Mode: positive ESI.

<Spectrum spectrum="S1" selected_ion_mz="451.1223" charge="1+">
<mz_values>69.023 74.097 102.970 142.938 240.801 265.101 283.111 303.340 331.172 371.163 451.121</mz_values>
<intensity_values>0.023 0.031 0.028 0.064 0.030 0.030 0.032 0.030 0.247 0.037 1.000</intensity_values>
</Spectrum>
No annotation. Eluted at 2.7 min.

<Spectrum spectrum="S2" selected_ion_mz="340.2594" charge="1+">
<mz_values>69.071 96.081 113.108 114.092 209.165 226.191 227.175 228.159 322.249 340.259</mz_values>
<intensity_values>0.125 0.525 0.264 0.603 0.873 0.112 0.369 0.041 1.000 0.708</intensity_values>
<ion>"C5H9+" "C6H10N+" "C6H13N2+" "C6H12NO+" "C12H21N2O+" "C12H24N3O+" "C12H23N2O2+" "C12H22NO3+" "C18H32N3O2+ loss of H2O" "C18H34N3O3+ (precursor)"</ion>
</Spectrum>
Composition C18H34N3O3+; not identified further. Likely class: Lactams. Estimated probability 0.99. Eluted at 3.1 min.

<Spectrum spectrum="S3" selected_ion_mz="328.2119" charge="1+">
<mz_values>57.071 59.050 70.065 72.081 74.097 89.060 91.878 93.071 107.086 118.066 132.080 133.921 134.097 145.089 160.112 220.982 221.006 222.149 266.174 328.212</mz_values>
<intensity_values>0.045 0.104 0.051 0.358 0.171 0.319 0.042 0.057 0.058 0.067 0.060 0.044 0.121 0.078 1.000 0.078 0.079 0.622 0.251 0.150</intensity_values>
<ion>"C4H9+" "C3H7O+" "C4H8N+" "C4H10N+" "C4H12N+" "" "" "C7H9+" "C8H11+" "C8H8N+" "C9H10N+" "" "C9H12N+" "" "C11H14N+" "" "" "C13H20NO2+" "" "C17H30NO5+ (precursor)"</ion>
</Spectrum>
Composition C17H30NO5+; not identified further. Estimated probability 0.99. Eluted at 3.1 min.

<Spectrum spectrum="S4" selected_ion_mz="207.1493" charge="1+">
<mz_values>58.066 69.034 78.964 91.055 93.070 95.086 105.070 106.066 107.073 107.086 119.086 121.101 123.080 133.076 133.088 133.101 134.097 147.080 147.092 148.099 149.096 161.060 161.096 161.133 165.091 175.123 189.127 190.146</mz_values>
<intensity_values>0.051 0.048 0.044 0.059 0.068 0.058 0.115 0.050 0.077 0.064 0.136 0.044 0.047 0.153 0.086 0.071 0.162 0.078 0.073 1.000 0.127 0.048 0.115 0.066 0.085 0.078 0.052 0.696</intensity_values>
<ion>"C3H8N+" "C4H5O+" "" "C7H7+" "C7H9+" "C7H11+" "C8H9+" "C7H8N+" "" "C8H11+" "C9H11+ loss of C3H8N2O" "C9H13+ loss of C3H6N2O" "C8H11O+ loss of C4H8N2" "C8H9N2+ loss of C4H10O" "" "C10H13+ loss of C2H6N2O" "C9H12N+ loss of C3H7NO" "C10H11O+ loss of C2H8N2" "C9H11N2+ loss of C3H8O" "C9H12N2+•" "C10H13O+ loss of C2H6N2" "" "C11H13O+ loss of CH6N2" "" "" "C11H15N2+ loss of CH4O" "" "C12H18N2+•"</ion>
</Spectrum>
Ion C12H19N2O+, likely [M+H]+ of C12H18N2O; structure open. Estimated probability 0.94. Eluted at 2.9 min.
Structure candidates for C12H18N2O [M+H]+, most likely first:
CCCCc1ccc(N=CNO)c(C)c1 0.24
1-[4-(dimethylamino)phenyl]-N-propan-2-ylmethanimine oxide, CC(C)[N+]([O-])=Cc1ccc(N(C)C)cc1 0.04
something else 0.72

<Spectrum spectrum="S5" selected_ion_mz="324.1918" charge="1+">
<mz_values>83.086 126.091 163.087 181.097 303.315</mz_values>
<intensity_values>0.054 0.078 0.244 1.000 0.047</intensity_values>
<ion>"C6H11+" "C7H12NO+" "C9H11N2O+" "C9H13N2O2+" ""</ion>
</Spectrum>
Best formula C16H25N3O4 as [M+H]+; not identified further. Eluted at 2.5 min.

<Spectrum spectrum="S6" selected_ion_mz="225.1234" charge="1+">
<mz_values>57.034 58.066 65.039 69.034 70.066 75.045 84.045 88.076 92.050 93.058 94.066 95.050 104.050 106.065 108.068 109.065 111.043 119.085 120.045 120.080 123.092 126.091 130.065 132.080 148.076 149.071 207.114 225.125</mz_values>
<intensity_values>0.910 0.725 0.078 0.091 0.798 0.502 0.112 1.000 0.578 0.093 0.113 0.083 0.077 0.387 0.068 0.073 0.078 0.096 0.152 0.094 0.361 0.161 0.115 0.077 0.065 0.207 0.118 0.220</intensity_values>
<ion>"C3H5O+" "C3H8N+" "C5H5+" "C4H5O+" "C4H8N+" "C3H7O2+" "C4H6NO+" "C4H10NO+" "C6H6N+" "" "C6H8N+" "C6H7O+" "C7H6N+" "C7H8N+" "" "C7H9O+" "C6H7O2+" "C9H11+" "C7H6NO+" "C8H10N+" "C7H11N2+" "C7H12NO+ loss of C4H5NO2" "C9H8N+ loss of C2H9NO3" "C9H10N+ loss of C2H7NO3" "C9H10NO+ loss of C2H7NO2" "C8H9N2O+ loss of C3H8O2" "" "C11H17N2O3+ (precursor)"</ion>
</Spectrum>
Ion C11H17N2O3+, likely [M+H]+ of C11H16N2O3; structure open. Estimated probability 0.92. Eluted at 2.8 min.

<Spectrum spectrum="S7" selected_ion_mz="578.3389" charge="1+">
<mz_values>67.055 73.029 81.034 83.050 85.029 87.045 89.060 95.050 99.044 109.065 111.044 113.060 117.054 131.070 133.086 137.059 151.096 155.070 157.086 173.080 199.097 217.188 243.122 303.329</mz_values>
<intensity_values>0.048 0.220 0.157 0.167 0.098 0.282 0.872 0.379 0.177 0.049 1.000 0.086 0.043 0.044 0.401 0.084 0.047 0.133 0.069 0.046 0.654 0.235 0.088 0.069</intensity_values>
<ion>"C5H7+" "C3H5O2+" "C5H5O+" "C5H7O+" "C4H5O2+" "C4H7O2+" "C4H9O2+" "C6H7O+" "C5H7O2+" "C7H9O+" "C6H7O2+" "C6H9O2+" "C5H9O3+" "C6H11O3+" "C6H13O3+" "C8H9O2+" "C6H15O4+" "C8H11O3+" "C8H13O3+" "C8H13O4+" "C10H15O4+" "" "" ""</ion>
</Spectrum>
Ion C24H52NO14+, likely [M+NH4]+ of C24H48O14; structure open. Likely class: Organooxygen compounds. Estimated probability 0.93. Eluted at 2.9 min.

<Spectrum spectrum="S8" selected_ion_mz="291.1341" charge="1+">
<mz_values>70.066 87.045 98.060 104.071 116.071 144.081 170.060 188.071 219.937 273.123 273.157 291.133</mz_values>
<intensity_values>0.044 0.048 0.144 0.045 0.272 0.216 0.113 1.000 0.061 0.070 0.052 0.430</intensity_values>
<ion>"C4H8N+" "C4H7O2+" "C5H8NO+" "C4H10NO2+" "C5H10NO2+" "C10H10N+" "C11H8NO+" "C11H10NO2+" "" "" "" "C15H19N2O4+ (precursor)"</ion>
</Spectrum>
Ion C15H19N2O4+, likely [M+H]+ of C15H18N2O4; structure open. Estimated probability 0.99. Eluted at 2.9 min.

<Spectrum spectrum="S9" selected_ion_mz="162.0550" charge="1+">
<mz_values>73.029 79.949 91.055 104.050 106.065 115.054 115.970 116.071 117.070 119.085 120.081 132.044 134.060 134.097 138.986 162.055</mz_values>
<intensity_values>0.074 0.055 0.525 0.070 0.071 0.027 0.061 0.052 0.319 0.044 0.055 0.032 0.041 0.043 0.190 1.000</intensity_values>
<ion>"C3H5O2+ loss of C6H3N" "" "C7H7+ loss of C2HNO2" "C7H6N+ loss of C2H2O2" "C7H8N+ loss of C2O2" "" "" "" "" "" "" "C8H6NO+ loss of CH2O" "C8H8NO+ loss of CO" "" "" "C9H8NO2+ (precursor)"</ion>
</Spectrum>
Composition C9H8NO2+; not identified further. Estimated probability 0.94. Eluted at 2.6 min.
Structure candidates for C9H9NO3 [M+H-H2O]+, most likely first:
Hippuric acid, O=C(O)CNC(=O)c1ccccc1 0.10
something else 0.90

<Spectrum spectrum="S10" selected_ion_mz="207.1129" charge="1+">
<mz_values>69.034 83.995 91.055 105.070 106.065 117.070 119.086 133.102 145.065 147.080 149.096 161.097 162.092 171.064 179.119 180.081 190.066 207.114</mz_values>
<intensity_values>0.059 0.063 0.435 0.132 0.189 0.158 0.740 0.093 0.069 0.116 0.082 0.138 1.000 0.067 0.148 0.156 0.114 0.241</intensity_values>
<ion>"" "" "C7H7+" "" "C7H8N+" "C9H9+ loss of C2H6N2O2" "C9H11+ loss of C2H4N2O2" "" "C10H9O+ loss of CH6N2O" "" "" "" "C10H12NO+ loss of CH3NO" "" "" "" "" "C11H15N2O2+ (precursor)"</ion>
</Spectrum>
C11H14N2O2, [M+H]+: Phenylethylmalonamide or an isomer (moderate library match). C(N)(=O)C(CC)(C(N)=O)c1ccccc1. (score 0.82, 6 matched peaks). Eluted at 2.6 min.

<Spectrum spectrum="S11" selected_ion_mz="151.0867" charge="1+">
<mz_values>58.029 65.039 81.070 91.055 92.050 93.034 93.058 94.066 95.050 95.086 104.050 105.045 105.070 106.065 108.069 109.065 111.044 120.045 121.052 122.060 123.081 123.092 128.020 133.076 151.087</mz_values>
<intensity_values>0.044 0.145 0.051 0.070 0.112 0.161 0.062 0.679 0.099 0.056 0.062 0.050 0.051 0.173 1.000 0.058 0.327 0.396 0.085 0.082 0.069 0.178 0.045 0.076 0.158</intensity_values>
<ion>"C2H4NO+ loss of C6H7N" "C5H5+ loss of C3H6N2O" "C6H9+ loss of C2H2N2O" "C7H7+ loss of CH4N2O" "C6H6N+ loss of C2H5NO" "C6H5O+ loss of C2H6N2" "" "C6H8N+ loss of C2H3NO" "C6H7O+ loss of C2H4N2" "C7H11+ loss of CN2O" "C7H6N+ loss of CH5NO" "C6H5N2+ loss of C2H6O" "" "C7H8N+ loss of CH3NO" "C6H8N2+•" "C7H9O+ loss of CH2N2" "" "C7H6NO+ loss of CH5N" "" "C7H8NO+ loss of CH3N" "" "C7H11N2+ loss of CO" "" "C8H9N2+ loss of H2O" "C8H11N2O+ (precursor)"</ion>
</Spectrum>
Composition C8H11N2O+; not identified further. Estimated probability 1.00. Eluted at 3.0 min.

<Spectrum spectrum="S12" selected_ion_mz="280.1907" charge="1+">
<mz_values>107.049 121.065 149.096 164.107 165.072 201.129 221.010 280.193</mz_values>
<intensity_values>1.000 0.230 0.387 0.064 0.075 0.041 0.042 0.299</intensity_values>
<ion>"C7H7O+" "C8H9O+" "C10H13O+" "C10H14NO+" "" "C14H17O+ loss of C2H9NO2" "" "C16H26NO3+ (precursor)"</ion>
</Spectrum>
Composition C16H26NO3+; not identified further. Estimated probability 1.00. Eluted at 3.1 min.

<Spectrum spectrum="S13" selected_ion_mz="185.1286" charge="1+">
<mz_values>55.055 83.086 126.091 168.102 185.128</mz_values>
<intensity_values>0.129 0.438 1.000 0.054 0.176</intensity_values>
<ion>"C4H7+" "C6H11+" "C7H12NO+ loss of C2H5NO" "C9H14NO2+ loss of NH3" "C9H17N2O2+ (precursor)"</ion>
</Spectrum>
Composition C9H17N2O2+; not identified further. Estimated probability 0.94. Eluted at 2.4 min.

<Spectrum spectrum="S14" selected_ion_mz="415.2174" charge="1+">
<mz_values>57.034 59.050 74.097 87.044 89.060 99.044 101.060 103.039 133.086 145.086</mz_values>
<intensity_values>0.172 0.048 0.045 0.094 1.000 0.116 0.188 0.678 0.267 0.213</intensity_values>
<ion>"C3H5O+" "C3H7O+" "" "C4H7O2+" "C4H9O2+" "C5H7O2+" "C5H9O2+" "C4H7O3+" "C6H13O3+" "C7H13O3+"</ion>
</Spectrum>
Ion C17H35O11+, likely [M+H]+ of C17H34O11; structure open. Likely class: Glycerolipids. Estimated probability 0.99. Eluted at 2.7 min.

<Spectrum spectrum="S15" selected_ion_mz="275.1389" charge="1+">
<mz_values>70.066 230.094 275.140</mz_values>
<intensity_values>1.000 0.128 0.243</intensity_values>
<ion>"C4H8N+" "C14H14O3+•" "C15H19N2O3+ (precursor)"</ion>
</Spectrum>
Ion C15H19N2O3+, likely [M+H]+ of C15H18N2O3; structure open. Likely class: Carboxylic acids and derivatives. Estimated probability 0.94. Eluted at 2.6 min.
Structure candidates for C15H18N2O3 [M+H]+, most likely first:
O=C(O)C1Cc2ccccc2CN1C(=O)C1CCCN1 0.32
O=C(NC1(C(=O)O)Cc2ccccc2C1)C1CCCN1 (in silico) 0.05
O=C(O)C1c2ccccc2CCN1C(=O)C1CCCN1 0.04
something else 0.59

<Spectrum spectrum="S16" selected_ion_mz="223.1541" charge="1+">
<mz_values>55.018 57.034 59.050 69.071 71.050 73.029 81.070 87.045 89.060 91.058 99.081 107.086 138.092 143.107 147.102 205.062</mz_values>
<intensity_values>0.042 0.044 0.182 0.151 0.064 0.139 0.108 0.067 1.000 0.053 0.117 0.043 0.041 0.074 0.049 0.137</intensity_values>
<ion>"C3H3O+" "C3H5O+" "C3H7O+" "C5H9+" "C4H7O+" "C3H5O2+" "C6H9+" "C4H7O2+" "C4H9O2+" "" "C6H11O+" "C8H11+" "" "C8H15O2+ loss of C2H8O3" "C7H15O3+ loss of C3H8O2" ""</ion>
</Spectrum>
Ion C10H23O5+, likely [M+H]+ of C10H22O5; structure open. Estimated probability 0.96. Eluted at 2.5 min.

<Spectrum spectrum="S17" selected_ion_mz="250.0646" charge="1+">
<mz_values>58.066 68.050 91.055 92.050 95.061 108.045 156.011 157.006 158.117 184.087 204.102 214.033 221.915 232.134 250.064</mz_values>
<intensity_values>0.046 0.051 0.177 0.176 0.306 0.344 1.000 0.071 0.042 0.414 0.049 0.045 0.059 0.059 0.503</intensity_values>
<ion>"" "" "" "C6H6N+ (*c1ccc(N)cc1)" "C5H7N2+ (*Nc1ccccn1)" "C6H6NO+" "C6H6NO2S+ (*S(=O)(=O)c1ccc(N)cc1)" "C5H5N2O2S+ (*S(=O)(=O)Nc1ccccn1)" "" "C11H10N3+ loss of H2O2S" "" "" "" "" "C11H12N3O2S+ (precursor)"</ion>
</Spectrum>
Putatively Sulfapyridine (C11H11N3O2S, [M+H]+): Nc1ccc(S(=O)(=O)Nc2ccccn2)cc1. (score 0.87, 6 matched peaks). Eluted at 2.5 min.

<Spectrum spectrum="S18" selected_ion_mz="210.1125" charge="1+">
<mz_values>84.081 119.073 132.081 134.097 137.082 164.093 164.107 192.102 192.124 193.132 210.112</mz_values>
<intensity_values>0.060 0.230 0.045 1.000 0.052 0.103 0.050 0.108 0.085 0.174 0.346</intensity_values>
<ion>"C5H10N+" "C8H9N+•" "C9H10N+ loss of C2H6O3" "C9H12N+ loss of C2H4O3" "" "" "C10H14NO+ loss of CH2O2" "C11H14NO2+ loss of H2O" "" "" "C11H16NO3+ (precursor)"</ion>
</Spectrum>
Ion C11H16NO3+, likely [M+H]+ of C11H15NO3; structure open. Estimated probability 0.96. Eluted at 2.5 min.
Structure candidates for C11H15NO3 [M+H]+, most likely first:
CCc1ccc(CCOC(=O)CO)nc1 (in silico) 0.11
something else 0.89

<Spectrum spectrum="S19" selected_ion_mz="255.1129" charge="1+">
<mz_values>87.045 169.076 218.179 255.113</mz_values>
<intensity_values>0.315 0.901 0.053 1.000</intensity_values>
<ion>"C4H7O2+" "C11H9N2+ loss of C4H6O2" "" "C15H15N2O2+ (precursor)"</ion>
</Spectrum>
Tentative composition C15H15N2O2+. Estimated probability 0.65. Eluted at 2.9 min.

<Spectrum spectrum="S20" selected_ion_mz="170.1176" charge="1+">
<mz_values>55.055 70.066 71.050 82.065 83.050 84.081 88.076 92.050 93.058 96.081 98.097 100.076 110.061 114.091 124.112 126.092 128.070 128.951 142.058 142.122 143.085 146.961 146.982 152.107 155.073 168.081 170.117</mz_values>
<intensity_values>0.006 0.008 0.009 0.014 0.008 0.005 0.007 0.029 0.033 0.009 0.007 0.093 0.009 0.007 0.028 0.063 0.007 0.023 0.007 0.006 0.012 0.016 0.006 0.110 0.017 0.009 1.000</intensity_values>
<ion>"C4H7+" "C4H8N+" "C4H7O+ loss of C5H9NO" "C5H8N+ loss of C4H8O2" "C5H7O+ loss of C4H9NO" "C5H10N+ loss of C4H6O2" "C4H10NO+ loss of C5H6O" "C6H6N+ loss of C3H10O2" "C6H7N+•" "C6H10N+ loss of C3H6O2" "C6H12N+ loss of C3H4O2" "C5H10NO+ loss of C4H6O" "C6H8NO+ loss of C3H8O" "C6H12NO+ loss of C3H4O" "C8H14N+ loss of CH2O2" "C7H12NO+ loss of C2H4O" "C6H10NO2+ loss of C3H6" "" "" "C8H16NO+ loss of CO" "" "" "" "C9H14NO+ loss of H2O" "" "" "C9H16NO2+ (precursor)"</ion>
</Spectrum>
Ion C9H16NO2+, likely [M+H]+ of C9H15NO2; structure open. Estimated probability 0.85. Eluted at 2.7 min.

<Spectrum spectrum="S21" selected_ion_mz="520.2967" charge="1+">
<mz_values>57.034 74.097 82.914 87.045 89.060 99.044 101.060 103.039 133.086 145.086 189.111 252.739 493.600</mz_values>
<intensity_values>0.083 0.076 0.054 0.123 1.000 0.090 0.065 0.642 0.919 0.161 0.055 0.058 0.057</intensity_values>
<ion>"C3H5O+" "" "" "C4H7O2+" "C4H9O2+" "C5H7O2+" "C5H9O2+" "C4H7O3+" "C6H13O3+" "C7H13O3+" "" "" ""</ion>
</Spectrum>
Ion C21H46NO13+, likely [M+NH4]+ of C21H42O13; structure open. Estimated probability 0.96. Eluted at 3.2 min.

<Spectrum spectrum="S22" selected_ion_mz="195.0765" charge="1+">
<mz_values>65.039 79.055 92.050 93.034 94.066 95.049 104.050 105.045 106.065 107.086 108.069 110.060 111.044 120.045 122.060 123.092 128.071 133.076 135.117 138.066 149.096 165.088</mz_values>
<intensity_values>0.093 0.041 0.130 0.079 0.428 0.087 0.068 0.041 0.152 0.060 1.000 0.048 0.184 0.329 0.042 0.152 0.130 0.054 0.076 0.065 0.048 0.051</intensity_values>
<ion>"C5H5+" "C6H7+" "C6H6N+" "C6H5O+" "C6H8N+" "C6H7O+" "C7H6N+ loss of C2H5NO3" "C6H5N2+ loss of C3H6O3" "C7H8N+ loss of C2H3NO3" "C8H11+ loss of CN2O3" "C6H8N2+•" "C6H8NO+ loss of C3H3NO2" "C6H7O2+ loss of C3H4N2O" "C7H6NO+ loss of C2H5NO2" "C7H8NO+ loss of C2H3NO2" "C7H11N2+ loss of C2O3" "C6H10NO2+ loss of C3HNO" "C8H9N2+ loss of CH2O3" "" "" "" ""</ion>
</Spectrum>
Ion C9H11N2O3+, likely [M+H]+ of C9H10N2O3; structure open. Estimated probability 0.77. Eluted at 3.1 min.

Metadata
Source given for the study: environmental samples
Mass spectrometer: Q Exactive HF
Study design: Comparison of three solid phase extraction sorbents (C18, HLB, PPL) for extracting dissolved organic matter from river water for non-targeted LC-MS/MS. Two water types (RH2O and aH2O) were extracted with each sorbent, alongside blanks and a QC mix.
Preparation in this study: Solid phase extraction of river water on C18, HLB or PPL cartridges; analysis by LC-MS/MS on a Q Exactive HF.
Sample: material: river water dissolved organic matter; extract: HLB solid phase extraction
Title: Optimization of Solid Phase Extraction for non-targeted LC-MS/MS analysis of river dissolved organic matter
